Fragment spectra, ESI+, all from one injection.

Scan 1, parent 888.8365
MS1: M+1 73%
97.1009; 603 (C7H13+) | 589.5554; 9999 (C39H73O3+) | 603.5346; 1390 (C39H71O4+)
Call: C57H106O5, seen as [M+NH4]+: TG O-54:3. RT = 13.6 min Energy setting: 35.

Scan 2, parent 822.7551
89.0595; 2402 | 133.0856; 3991 | 177.1124; 1627 | 303.2055; 1304 | 359.8465; 1306 | 366.1869; 1125 | 523.4719; 6445 (C33H63O4+) | 549.4876; 9999 (C35H65O4+) | 551.5021; 2490 (C35H67O4+) | 577.5175; 5444 (C37H69O4+)
Call: Likely formula C51H96O6 ([M+NH4]+, ion C51H100NO6+). Estimated probability 0.97. RT = 13.9 min Energy setting: 35.

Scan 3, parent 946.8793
133.0860; 2379 | 177.1122; 2292 | 258.1502; 2347 | 385.4485; 2402 | 566.0640; 2293 | 603.5338; 5991 (C39H71O4+) | 647.5972; 9999 (C42H79O4+) | 661.6094; 2444 (C43H81O4+) | 673.5164; 2568 | 820.1923; 2795
Call: Tentative composition C60H116NO6+. RT = 14.1 min Energy setting: 35.

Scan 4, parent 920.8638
95.0854; 2212 (C7H11+) | 133.0856; 4318 | 577.5193; 4365 (C37H69O4+) | 591.5309; 3364 | 605.5511; 5136 (C39H73O4+) | 619.5651; 6401 (C40H75O4+) | 621.5810; 9999 (C40H77O4+) | 633.5824; 1734 (C41H77O4+) | 647.5966; 5644 (C42H79O4+) | 649.6152; 1719
Call: Likely formula C58H110O6 ([M+NH4]+, ion C58H114NO6+). Estimated probability 0.94. RT = 14.1 min Energy setting: 35.

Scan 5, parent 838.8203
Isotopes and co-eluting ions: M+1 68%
183.1622; 662 | 351.8100; 569 | 426.2414; 575 | 485.0506; 668 | 509.4938; 945 | 537.5251; 2551 (C35H69O3+) | 551.5031; 2405 | 565.5552; 9999 (C37H73O3+) | 579.5337; 1063 | 593.5865; 1561 (C39H77O3+)
Call: Tentative composition C53H108NO5+. RT = 14.1 min Energy setting: 35.

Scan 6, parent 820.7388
89.0595; 2165 | 133.0855; 2690 | 177.1126; 1535 | 521.4568; 9999 (C33H61O4+) | 532.0139; 1319 | 547.4708; 6337 (C35H63O4+) | 549.4868; 7826 (C35H65O4+) | 575.5026; 4013 (C37H67O4+) | 577.5170; 2280 (C37H69O4+) | 603.5364; 2258
Call: Tentative composition C51H98NO6+. RT = 14.3 min Energy setting: 35.

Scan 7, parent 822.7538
89.0595; 2573 | 95.0854; 831 (C7H11+) | 133.0858; 2257 | 177.1119; 1356 | 523.4715; 5668 (C33H63O4+) | 549.4875; 9999 (C35H65O4+) | 551.5021; 1871 (C35H67O4+) | 577.5183; 3747 (C37H69O4+) | 636.1656; 967 | 810.8916; 919
Call: Likely formula C51H96O6 ([M+NH4]+, ion C51H100NO6+). Estimated probability 0.97. RT = 14.4 min Energy setting: 35.

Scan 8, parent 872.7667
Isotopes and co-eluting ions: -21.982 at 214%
156.9890; 1565 | 179.8607; 1600 | 206.1791; 1559 | 453.0074; 1804 | 479.2505; 1940 | 481.3289; 1732 | 573.4868; 6791 (C37H65O4+) | 575.5023; 9999 (C37H67O4+) | 599.5033; 3794 (C39H67O4+) | 601.5184; 6464 (C39H69O4+)
Call: Tentative composition C55H102NO6+. RT = 14.5 min Energy setting: 35.

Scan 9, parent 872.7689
264.1383; 1806 (C18H18NO+) | 320.9034; 1792 | 352.9903; 2780 | 476.4095; 1787 (C30H54NO3+) | 573.4864; 4650 (C37H65O4+) | 575.5030; 9999 (C37H67O4+) | 599.5008; 1913 (C39H67O4+) | 601.5167; 6630 (C39H69O4+) | 641.2019; 1971 | 675.1234; 2059
Call: triacylglycerol; TG 52:4; C55H98O6; [M+NH4]+. RT = 14.9 min Energy setting: 35.

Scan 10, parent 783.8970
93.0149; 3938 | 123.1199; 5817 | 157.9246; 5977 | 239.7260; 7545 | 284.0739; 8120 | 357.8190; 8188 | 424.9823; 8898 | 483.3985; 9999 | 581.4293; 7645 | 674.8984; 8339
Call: Not annotated. RT = 14.9 min Energy setting: 35.

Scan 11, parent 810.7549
97.0819; 1011 | 99.1334; 1230 | 105.9596; 1485 | 117.0825; 1294 | 207.2006; 2114 | 311.1978; 2456 | 537.4873; 9999 (C34H65O4+) | 551.5023; 4431 (C35H67O4+)
Call: Lipid: TG 47:0 (C50H96O6, [M+NH4]+). RT = 14.9 min Energy setting: 35.

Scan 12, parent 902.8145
133.0858; 488 | 265.2526; 425 (C18H33O+) | 603.5341; 9999 (C39H71O4+)
Call: Tentative composition C57H108NO6+. RT = 15.0 min Energy setting: 35.

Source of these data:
Sample origin: Homo sapiens
Acquired on: Obitrap ID-X Tribrid
Study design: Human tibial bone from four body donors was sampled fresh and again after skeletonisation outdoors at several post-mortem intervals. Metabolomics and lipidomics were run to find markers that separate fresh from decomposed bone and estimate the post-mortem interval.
Sample: time: 2-10 days (fresh, pre-placement); clinical group: deceased body donor; method: reversed-phase C18, positive ESI, lipidomics; decomposition stage: Fresh; material: tibial bone
Project: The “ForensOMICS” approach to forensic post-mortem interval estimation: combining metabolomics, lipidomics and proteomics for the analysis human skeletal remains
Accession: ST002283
